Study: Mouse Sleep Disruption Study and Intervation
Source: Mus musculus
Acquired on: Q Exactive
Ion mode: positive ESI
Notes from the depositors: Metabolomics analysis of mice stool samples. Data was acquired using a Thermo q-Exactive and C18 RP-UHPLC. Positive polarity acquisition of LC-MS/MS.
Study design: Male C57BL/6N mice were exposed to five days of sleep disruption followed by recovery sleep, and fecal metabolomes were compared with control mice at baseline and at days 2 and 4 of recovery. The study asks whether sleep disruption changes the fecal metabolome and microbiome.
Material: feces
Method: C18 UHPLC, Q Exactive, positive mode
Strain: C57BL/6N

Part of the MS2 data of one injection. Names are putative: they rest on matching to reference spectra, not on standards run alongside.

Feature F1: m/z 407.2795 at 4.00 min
(109.1014,81) = C8H13+
(145.1014,125) = C11H13+
(147.1170,132) = C11H15+
(159.1171,82) = C12H15+
(197.1327,144) = C15H17+
(199.1484,107) = C15H19+
(213.1641,218) = C16H21+
(225.1641,90)
(231.1747,99) = C16H23O+
(243.1382,531)
(244.1416,99)
(245.1539,99) = C16H21O2+
(271.1693,119)
(307.2419,456) = C23H31+
(308.2452,132)
(335.2372,309) = C24H31O+ (H8O4 lost)
(336.2406,92)
(353.2482,999) = C24H33O2+ (3 H2O lost)
(354.2516,309)
(371.2587,280) = C24H35O3+ (2 H2O lost)
(372.2623,85)
(389.2692,141) = C24H37O4+ (H2O lost)
-> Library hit: 3-alpha-7-beta-12-keto; C24H38O5; [M+H]+; CC(CCC(=O)O)C1CCC2C3C(O)CC4CC(O)CCC4(C)C3CC(=O)C12C. (Lipids and lipid-like molecules > Steroids and steroid derivatives)

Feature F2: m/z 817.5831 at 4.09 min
(81.0701,73) = C6H9+
(105.0700,71) = C8H9+
(121.1012,44) = C9H13+
(133.1011,83) = C10H13+
(135.1171,61) = C10H15+
(145.1013,62) = C11H13+
(147.1169,101) = C11H15+
(159.1172,238) = C12H15+
(161.1331,94) = C12H17+
(173.1326,50) = C13H17+
(181.1220,44) = C11H17O2+
(199.1489,82) = C15H19+
(213.1640,48) = C16H21+
(319.2414,51) = C24H31+
(337.2515,159) = C24H33O+
(355.2640,999) = C24H35O2+
(356.2667,274)
(373.2743,647) = C24H37O3+
(374.2787,164)
(391.2853,182) = C24H39O4+
-> Ion formula C48H81O10+; adduct and structure open. Likely class: Steroids and steroid derivatives.
Chance of each structure for C24H40O5 [2M+H]+: Muricholic acid, CC(CCC(=O)O)C1CCC2C3C(O)C(O)C4CC(O)CCC4(C)C3CCC12C, p=0.30; not listed, p=0.70

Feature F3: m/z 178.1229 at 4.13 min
(58.0657,195) = C3H8N+
(59.0735,18)
(73.0288,59)
(91.0544,96) = C7H7+ (C4H9NO lost)
(119.0493,437) = C8H7O+ (C3H9N lost)
(120.0527,36)
(178.1229,999) = C11H16NO+ precursor
-> Ion formula C11H16NO+; adduct and structure open. Likely class: Benzene and substituted derivatives.
Chance of each structure for C11H16NO [M]+: (3-formylphenyl)methyl-trimethylazanium, C[N+](C)(C)Cc1cccc(C=O)c1, p=0.34; (2-formylphenyl)methyl-trimethylazanium, C[N+](C)(C)Cc1ccccc1C=O, p=0.27; trimethyl(phenacyl)azanium, C[N+](C)(C)CC(=O)c1ccccc1, p=0.16; (4-formylphenyl)methyl-trimethylazanium, C[N+](C)(C)Cc1ccc(C=O)cc1, p=0.04; not listed, p=0.19

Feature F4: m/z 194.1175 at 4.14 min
(58.0657,166) = C3H8N+
(59.0497,22) = C3H7O+
(67.0546,21) = C5H7+
(81.0702,51) = C6H9+
(87.0442,43) = C4H7O2+
(89.0600,434)
(93.0700,36) = C7H9+
(95.0858,29) = C7H11+ (C4H5NO2 lost)
(107.0705,26)
(107.0856,25) = C8H11+ (C3H5NO2 lost)
(109.1013,20) = C8H13+ (C3H3NO2 lost)
(121.1012,20) = C9H13+ (C2H3NO2 lost)
(133.0861,115)
(133.1017,23) = C10H13+ (CH3NO2 lost)
(135.0443,429) = C8H7O2+ (C3H9N lost)
(135.1169,29) = C10H15+ (CHNO2 lost)
(136.0479,45)
(145.0285,35)
(149.1325,27)
(151.0972,21)
(177.0549,84)
(194.1178,999) = C11H16NO2+ precursor
-> Ion formula C11H16NO2+; adduct and structure open.
Chance of each structure for C11H16NO2 [M]+: (4-carboxyphenyl)methyl-trimethylazanium, C[N+](C)(C)Cc1ccc(C(=O)O)cc1, p=0.15; not listed, p=0.85

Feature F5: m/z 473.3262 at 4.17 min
(95.0857,235) = C7H11+
(97.0650,999) = C6H9O+
(107.0858,219) = C8H11+
(119.0859,363) = C9H11+
(121.1014,231) = C9H13+
(133.1015,330) = C10H13+
(135.1170,176) = C10H15+
(145.1015,221) = C11H13+
(147.1171,201) = C11H15+
(157.1015,210) = C12H13+
(159.1173,649) = C12H15+
(161.1329,540) = C12H17+
(173.1329,494) = C13H17+
(175.1485,299) = C13H19+
(187.1485,190) = C14H19+
(199.1484,291) = C15H19+
(201.1642,174) = C15H21+
(213.1643,175) = C16H21+
(217.1594,213) = C15H21O+
(397.2748,490) = C26H37O3+ (C3H8O2 lost)
(437.3059,223) = C29H41O3+ (2 H2O lost)
(455.3159,479) = C29H43O4+ (H2O lost)
-> Ion formula C29H45O5+; adduct and structure open.

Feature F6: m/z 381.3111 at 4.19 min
(69.0703,146) = C5H9+
(70.0656,65) = C4H8N+
(72.0812,499) = C4H10N+
(83.0858,55) = C6H11+
(151.0757,126) = C9H11O2+
(163.0756,153) = C10H11O2+
(165.0911,41) = C10H13O2+
(175.1120,56) = C12H15O+
(229.1958,50)
(247.2061,68) = C17H27O+
(257.1903,69)
(275.2002,157)
(292.2270,235) = C18H30NO2+ (C4H11NO lost)
(293.2313,43)
(345.2907,53) = C22H37N2O+ (2 H2O lost)
(346.2745,437) = C22H36NO2+ (H2O + NH3 lost)
(347.2781,120)
(363.3013,999) = C22H39N2O2+ (H2O lost)
(364.3045,282)
(381.3123,275) = C22H41N2O3+ precursor
-> C22H41N2O3+; most likely C22H40N2O3 as [M+H]+. No structure assigned.

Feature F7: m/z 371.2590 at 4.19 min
(95.0837,125)
(107.0835,125)
(119.0836,150)
(133.0991,161)
(135.1146,109)
(145.0991,156)
(147.1147,137)
(157.0992,182)
(159.1171,229) = C12H15+
(171.1170,113) = C13H15+
(175.1121,117) = C12H15O+
(177.1275,140) = C12H17O+
(185.1328,102) = C14H17+
(211.1485,168) = C16H19+
(215.1435,106) = C15H19O+
(229.1592,173) = C16H21O+
(317.2269,123) = C24H29+ (3 H2O lost)
(335.2372,658) = C24H31O+ (2 H2O lost)
(336.2405,196)
(353.2482,999) = C24H33O2+ (H2O lost)
(354.2516,286)
(371.2590,626) = C24H35O3+ precursor
-> Ion formula C24H35O3+; adduct and structure open. Likely class: Steroids and steroid derivatives. Possibly formed in the source.

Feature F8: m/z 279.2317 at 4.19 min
(55.0548,69) = C4H7+
(67.0547,714) = C5H7+
(69.0703,109) = C5H9+
(79.0545,78) = C6H7+
(81.0702,999) = C6H9+
(83.0858,145) = C6H11+
(93.0701,116) = C7H9+
(95.0857,952) = C7H11+
(97.1014,105) = C7H13+
(105.0700,70) = C8H9+
(107.0857,108) = C8H11+
(109.1014,511) = C8H13+
(119.0857,83) = C9H11+
(121.1014,197) = C9H13+
(123.1170,247) = C9H15+
(133.1015,94) = C10H13+
(135.1170,128) = C10H15+
(137.1326,110) = C10H17+
(147.1170,113) = C11H15+
(161.1328,121) = C12H17+
(261.2213,105) = C18H29O+ (H2O lost)
(279.2318,261) = C18H31O2+ precursor
-> Ion formula C18H31O2+; adduct and structure open. Likely class: Fatty Acyls.

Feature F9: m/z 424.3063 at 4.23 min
(81.0702,214) = C6H9+
(84.0809,202)
(93.0699,152) = C7H9+
(95.0857,241) = C7H11+
(107.0855,146) = C8H11+
(109.1014,155) = C8H13+
(114.0915,167)
(119.0855,150) = C9H11+
(121.1011,170) = C9H13+
(130.0864,226)
(133.1015,141) = C10H13+
(135.1166,147) = C10H15+
(145.1015,151) = C11H13+
(147.1168,161) = C11H15+
(157.1010,149) = C12H13+
(159.1167,161) = C12H15+
(335.2370,227) = C24H31O+ (H11NO4 lost)
(353.2480,999) = C24H33O2+ (H9NO3 lost)
(354.2516,339)
(371.2589,429) = C24H35O3+ (2 H2O + NH3 lost)
(389.2692,212) = C24H37O4+ (H2O + NH3 lost)
(405.2642,305)
-> Ion formula C24H42NO5+; adduct and structure open. Likely class: Steroids and steroid derivatives.

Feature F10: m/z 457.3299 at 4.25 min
(81.0701,472) = C6H9+
(95.0856,999) = C7H11+
(107.0857,553) = C8H11+
(109.1014,552) = C8H13+
(119.0856,664) = C9H11+
(121.1012,528) = C9H13+
(133.1015,500) = C10H13+
(135.1170,354) = C10H15+
(145.1015,563) = C11H13+
(147.1170,421) = C11H15+
(149.0964,859) = C10H13O+
(149.1328,388) = C11H17+
(159.1170,658) = C12H15+
(161.1329,409) = C12H17+
(163.1483,475) = C12H19+
(173.1331,620) = C13H17+
(175.1485,568) = C13H19+
(187.1486,662) = C14H19+
(189.1640,364) = C14H21+
(201.1639,454) = C15H21+
(205.1588,318) = C14H21O+
(439.3186,385)
-> Ion formula C29H45O4+; adduct and structure open. Likely class: Prenol lipids.

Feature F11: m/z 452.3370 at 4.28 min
(70.0656,45)
(95.0858,111) = C7H11+
(105.0701,44) = C8H9+
(107.0856,100) = C8H11+
(109.1011,99) = C8H13+
(119.0856,101) = C9H11+
(121.1013,125) = C9H13+
(133.1015,91) = C10H13+
(135.1168,96) = C10H15+
(145.1015,109) = C11H13+
(147.1168,85) = C11H15+
(158.0931,47)
(159.1173,137) = C12H15+
(161.1328,90) = C12H17+
(173.1331,104) = C13H17+
(175.1483,47) = C13H19+
(187.1483,177) = C14H19+
(189.1277,94) = C13H17O+
(201.1637,96) = C15H21+
(213.1641,78) = C16H21+
(435.3315,150)
(452.3377,999) = C26H46NO5+ precursor
-> Ion formula C26H46NO5+; adduct and structure open.

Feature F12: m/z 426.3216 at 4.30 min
(145.1014,42) = C11H13+
(147.1170,43) = C11H15+
(159.1171,55) = C12H15+
(199.1483,42) = C15H19+
(213.1640,75) = C16H21+
(245.1538,67)
(319.2419,52)
(337.2525,69) = C24H33O+ (H11NO4 lost)
(355.2638,999) = C24H35O2+ (H9NO3 lost)
(356.2670,280)
(373.2742,327) = C24H37O3+ (2 H2O + NH3 lost)
(374.2776,104)
-> Putatively cholic acid (C24H40O5, [M+NH4]+): CC(CCC(=O)O)C1CCC2C3C(O)CC4CC(O)CCC4(C)C3CC(O)C12C

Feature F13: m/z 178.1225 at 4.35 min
(58.0657,189) = C3H8N+
(73.0288,63)
(91.0544,99) = C7H7+ (C4H9NO lost)
(119.0493,416) = C8H7O+ (C3H9N lost)
(120.0527,38)
(149.0236,128)
(178.1229,999) = C11H16NO+ precursor
-> Ion formula C11H16NO+; adduct and structure open.
Chance of each structure for C11H16NO [M]+: (3-formylphenyl)methyl-trimethylazanium, C[N+](C)(C)Cc1cccc(C=O)c1, p=0.34; (2-formylphenyl)methyl-trimethylazanium, C[N+](C)(C)Cc1ccccc1C=O, p=0.27; trimethyl(phenacyl)azanium, C[N+](C)(C)CC(=O)c1ccccc1, p=0.16; (4-formylphenyl)methyl-trimethylazanium, C[N+](C)(C)Cc1ccc(C=O)cc1, p=0.04; not listed, p=0.19

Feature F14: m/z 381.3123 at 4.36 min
(55.0549,80) = C4H7+
(67.0547,78) = C5H7+
(70.0656,72) = C4H8N+
(72.0812,592) = C4H10N+
(81.0701,94) = C6H9+
(87.0445,123) = C4H7O2+
(95.0861,125) = C7H11+
(107.0857,40) = C8H11+
(109.1014,73) = C8H13+
(110.0965,141) = C7H12N+
(119.0858,42) = C9H11+
(126.0916,435) = C7H12NO+
(143.1180,114) = C7H15N2O+
(196.1330,41) = C11H18NO2+
(317.2946,77) = C21H37N2+ (CH2O2 + H2O lost)
(318.2795,116) = C21H36NO+ (CH5NO2 lost)
(346.2735,357) = C22H36NO2+ (H2O + NH3 lost)
(347.2758,84)
(363.3014,999) = C22H39N2O2+ (H2O lost)
(364.3068,286)
(381.3123,719) = C22H41N2O3+ precursor
-> Ion formula C22H41N2O3+; adduct and structure open.

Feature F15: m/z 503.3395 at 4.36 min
(81.0702,482) = C6H9+
(95.0858,786) = C7H11+
(105.0701,411) = C8H9+
(107.0855,506) = C8H11+
(109.1015,396) = C8H13+
(119.0857,739) = C9H11+
(121.1013,410) = C9H13+
(131.0856,333) = C10H11+
(133.1010,568) = C10H13+
(135.1170,341) = C10H15+
(145.1013,563) = C11H13+
(147.1172,541) = C11H15+
(159.1172,637) = C12H15+
(161.1328,846) = C12H17+
(171.1170,369) = C13H15+
(173.1329,701) = C13H17+
(175.1484,614) = C13H19+
(185.1324,460) = C14H17+
(187.1484,662) = C14H19+
(199.1489,419) = C15H19+
(221.1541,999) = C14H21O2+
(421.3130,452) = C29H41O2+ (CH6O4 lost)
-> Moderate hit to ilexgeninA, OC1(C)C(C)CCC2(C(=O)O)CCC3(C)C(=CCC4C5(C)CCC(O)C(C)(C(=O)O)C5CCC43C)C21; C30H46O6 as [M+H]+. The formula is firmer than the structure.

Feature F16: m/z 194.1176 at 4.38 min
(58.0657,144) = C3H8N+
(81.0700,22) = C6H9+
(87.0441,23) = C4H7O2+
(89.0599,389)
(95.0857,29) = C7H11+ (C4H5NO2 lost)
(107.0704,21)
(133.0861,80)
(133.1012,26) = C10H13+ (CH3NO2 lost)
(135.0442,484) = C8H7O2+ (C3H9N lost)
(136.0479,42)
(145.0283,39)
(151.0970,25)
(175.1485,24)
(177.0548,76)
(194.1178,999) = C11H16NO2+ precursor
-> Ion formula C11H16NO2+; adduct and structure open.
Chance of each structure for C11H16NO2 [M]+: (4-carboxyphenyl)methyl-trimethylazanium, C[N+](C)(C)Cc1ccc(C(=O)O)cc1, p=0.15; not listed, p=0.85

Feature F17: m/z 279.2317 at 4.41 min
(57.0705,300) = C4H9+
(67.0547,647) = C5H7+
(69.0703,198) = C5H9+
(79.0544,128) = C6H7+
(81.0702,999) = C6H9+
(85.1014,256) = C6H13+
(93.0700,223) = C7H9+
(95.0857,895) = C7H11+
(107.0856,179) = C8H11+
(109.1014,447) = C8H13+
(113.0963,255) = C7H13O+
(121.1012,302) = C9H13+
(123.1170,305) = C9H15+
(133.1013,199) = C10H13+
(135.1170,227) = C10H15+
(137.1328,124) = C10H17+
(149.0236,278)
(149.1329,149) = C11H17+
(204.0444,143)
(243.2104,124) = C18H27+ (2 H2O lost)
(261.2213,184) = C18H29O+ (H2O lost)
(279.2318,927) = C18H31O2+ precursor
-> Ion formula C18H31O2+; adduct and structure open. Likely class: Fatty Acyls.

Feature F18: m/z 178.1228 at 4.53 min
(58.0657,190) = C3H8N+
(73.0288,70)
(91.0544,93) = C7H7+ (C4H9NO lost)
(119.0493,432) = C8H7O+ (C3H9N lost)
(120.0527,39)
(178.1229,999) = C11H16NO+ precursor
-> Ion formula C11H16NO+; adduct and structure open. Likely class: Benzene and substituted derivatives.
Chance of each structure for C11H16NO [M]+: (3-formylphenyl)methyl-trimethylazanium, C[N+](C)(C)Cc1cccc(C=O)c1, p=0.34; (2-formylphenyl)methyl-trimethylazanium, C[N+](C)(C)Cc1ccccc1C=O, p=0.27; trimethyl(phenacyl)azanium, C[N+](C)(C)CC(=O)c1ccccc1, p=0.16; (4-formylphenyl)methyl-trimethylazanium, C[N+](C)(C)Cc1ccc(C=O)cc1, p=0.04; not listed, p=0.19

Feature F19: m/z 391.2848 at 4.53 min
(71.0859,144) = C5H11+
(107.0856,137) = C8H11+
(121.1013,139) = C9H13+
(133.1012,140) = C10H13+
(145.1014,150) = C11H13+
(147.1170,251) = C11H15+
(149.0236,999) = C8H5O3+
(149.1328,136) = C11H17+
(159.1171,138) = C12H15+
(161.1328,283) = C12H17+
(199.1485,148) = C15H19+
(201.1641,159) = C15H21+
(215.1799,243) = C16H23+
(309.2573,460) = C23H33+ (CH6O4 lost)
(319.2423,133) = C24H31+ (H8O4 lost)
(327.2683,567) = C23H35O+ (CH2O2 + H2O lost)
(328.2719,140)
(337.2526,347) = C24H33O+ (3 H2O lost)
(355.2638,831) = C24H35O2+ (2 H2O lost)
(356.2651,214)
(373.2744,488) = C24H37O3+ (H2O lost)
(374.2774,149)
-> Ion formula C24H39O4+; adduct and structure open.

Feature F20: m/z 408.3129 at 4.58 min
(81.0701,192) = C6H9+
(95.0856,190) = C7H11+
(109.1016,152) = C8H13+
(114.0916,543)
(121.1015,170) = C9H13+
(131.1181,367)
(133.1015,159) = C10H13+
(145.1011,172) = C11H13+
(147.1173,187) = C11H15+
(161.1324,186) = C12H17+
(199.1482,134) = C15H19+
(215.1805,234) = C16H23+
(309.2573,314) = C23H33+ (CH9NO4 lost)
(327.2688,529) = C23H35O+ (CH7NO3 lost)
(328.2720,154)
(337.2527,322) = C24H33O+ (H9NO3 lost)
(353.2489,218)
(355.2641,935) = C24H35O2+ (2 H2O + NH3 lost)
(356.2660,245)
(373.2747,999) = C24H37O3+ (H2O + NH3 lost)
(374.2777,345)
(391.2854,310) = C24H39O4+ (NH3 lost)
-> Ion formula C24H42NO4+; adduct and structure open. Likely class: Steroids and steroid derivatives.

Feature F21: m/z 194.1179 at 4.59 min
(58.0657,146) = C3H8N+
(81.0701,23) = C6H9+
(87.0442,36) = C4H7O2+
(89.0599,400)
(93.0698,21) = C7H9+
(107.0492,25) = C7H7O+ (C4H9NO lost)
(123.1171,39) = C9H15+ (C2HNO2 lost)
(133.0861,108)
(135.0443,478) = C8H7O2+ (C3H9N lost)
(135.1171,24) = C10H15+ (CHNO2 lost)
(136.0478,43)
(145.0286,40)
(151.0969,23)
(177.0551,76)
(194.1177,999) = C11H16NO2+ precursor
-> Ion formula C11H16NO2+; adduct and structure open.
Chance of each structure for C11H16NO2 [M]+: (4-carboxyphenyl)methyl-trimethylazanium, C[N+](C)(C)Cc1ccc(C(=O)O)cc1, p=0.15; not listed, p=0.85

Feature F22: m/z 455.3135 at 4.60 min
(81.0702,291) = C6H9+
(93.0703,189) = C7H9+
(95.0857,603) = C7H11+
(107.0857,279) = C8H11+
(109.1013,365) = C8H13+
(119.0858,208) = C9H11+
(121.1014,719) = C9H13+
(126.0221,194)
(133.1014,265) = C10H13+
(135.1171,280) = C10H15+
(145.1012,166) = C11H13+
(147.1170,198) = C11H15+
(149.1327,396) = C11H17+
(157.1013,208) = C12H13+
(159.1172,346) = C12H15+
(173.1331,247) = C13H17+
(177.1640,999)
(187.1484,199) = C14H19+
(189.1640,214) = C14H21+
(203.1805,182)
(219.1385,194) = C14H19O2+
(413.2666,200)
-> Level 3: related to the [M+H-H2O]+ ion of enoxolone, CC1(C(=O)O)CCC2(C)CCC3(C)C(=CC(=O)C4C5(C)CCC(O)C(C)(C)C5CCC43C)C2C1, with +O -CH2 (+1.9793 Da). Ion formula C29H43O4+. Treat the relationship as a lead only.

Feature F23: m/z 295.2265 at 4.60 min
(57.0341,313) = C3H5O+
(67.0547,568) = C5H7+
(69.0703,250) = C5H9+
(71.0495,406) = C4H7O+
(79.0546,309) = C6H7+
(81.0702,999) = C6H9+
(93.0701,623) = C7H9+
(95.0857,793) = C7H11+
(107.0856,592) = C8H11+
(109.1014,443) = C8H13+
(121.1015,702) = C9H13+
(133.1013,348) = C10H13+
(135.1170,685) = C10H15+
(147.1169,267) = C11H15+
(149.1329,385) = C11H17+
(151.1123,265) = C10H15O+
(159.1171,245) = C12H15+
(173.1329,361)
(187.1478,252)
(259.2057,309) = C18H27O+ (2 H2O lost)
(277.2164,953) = C18H29O2+ (H2O lost)
(295.2252,249) = C18H31O3+ precursor
-> Ion formula C18H31O3+; adduct and structure open.

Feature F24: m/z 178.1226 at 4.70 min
(58.0657,194) = C3H8N+
(59.0735,18)
(73.0288,63)
(91.0544,103) = C7H7+ (C4H9NO lost)
(119.0493,415) = C8H7O+ (C3H9N lost)
(120.0527,38)
(178.1229,999) = C11H16NO+ precursor
-> Ion formula C11H16NO+; adduct and structure open.
Chance of each structure for C11H16NO [M]+: (3-formylphenyl)methyl-trimethylazanium, C[N+](C)(C)Cc1cccc(C=O)c1, p=0.34; (2-formylphenyl)methyl-trimethylazanium, C[N+](C)(C)Cc1ccccc1C=O, p=0.27; trimethyl(phenacyl)azanium, C[N+](C)(C)CC(=O)c1ccccc1, p=0.16; (4-formylphenyl)methyl-trimethylazanium, C[N+](C)(C)Cc1ccc(C=O)cc1, p=0.04; not listed, p=0.19

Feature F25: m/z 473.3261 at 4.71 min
(81.0701,296) = C6H9+
(95.0857,591) = C7H11+
(107.0857,355) = C8H11+
(119.0857,516) = C9H11+
(121.1013,362) = C9H13+
(133.1014,384) = C10H13+
(145.1013,447) = C11H13+
(147.1170,389) = C11H15+
(149.1327,417) = C11H17+
(159.1171,519) = C12H15+
(161.1328,558) = C12H17+
(163.1485,457) = C12H19+
(171.1170,366) = C13H15+
(173.1328,651) = C13H17+
(175.1484,999) = C13H19+
(185.1328,306) = C14H17+
(187.1484,849) = C14H19+
(189.1640,312) = C14H21+
(193.1590,470) = C13H21O+
(199.1483,386) = C15H19+
(201.1640,406) = C15H21+
(437.3067,312) = C29H41O3+ (2 H2O lost)
-> C29H45O5+; most likely C29H44O5 as [M+H]+. No structure assigned.
